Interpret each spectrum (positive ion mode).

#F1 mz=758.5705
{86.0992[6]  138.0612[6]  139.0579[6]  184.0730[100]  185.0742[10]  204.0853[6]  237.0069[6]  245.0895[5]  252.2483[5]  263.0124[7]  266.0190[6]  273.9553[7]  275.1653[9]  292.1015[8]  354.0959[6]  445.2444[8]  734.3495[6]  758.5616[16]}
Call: [M+H]+ of PC 34:2, C42H80NO8P (rule-based lipid annotation). tR 322 s.
Peaks: 184.0730: C5H15NO4P+; 204.0853: C8H14NO5+; 275.1653: C17H23O3+; 758.5616: C42H81NO8P+ precursor

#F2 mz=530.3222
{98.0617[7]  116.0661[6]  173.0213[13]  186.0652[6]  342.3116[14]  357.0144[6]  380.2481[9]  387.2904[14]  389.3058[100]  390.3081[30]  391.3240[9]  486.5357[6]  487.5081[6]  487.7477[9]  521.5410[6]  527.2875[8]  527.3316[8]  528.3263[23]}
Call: LPE 22:4, C27H48NO7P, [M+H]+; lysophosphatidylethanolamine by its class-specific fragments. The chain is known only by its carbons and double bonds. tR 342 s.
Peaks: 173.0213: C3H10O6P+; 387.2904: C25H39O3+; 389.3058: C25H41O3+; 391.3240: C25H43O3+

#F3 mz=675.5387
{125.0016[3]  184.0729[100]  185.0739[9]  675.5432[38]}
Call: Ion C37H76N2O6P+, likely [M+H]+ of C37H75N2O6P; structure open. tR 363 s.
Peaks: 184.0729: C5H15NO4P+; 675.5432: C37H76N2O6P+ precursor

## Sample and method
Instrument: impact
Study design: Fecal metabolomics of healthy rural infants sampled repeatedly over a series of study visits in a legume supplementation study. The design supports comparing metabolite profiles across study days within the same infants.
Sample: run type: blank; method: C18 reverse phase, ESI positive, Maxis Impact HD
Project: Malawi Legume Study
Repository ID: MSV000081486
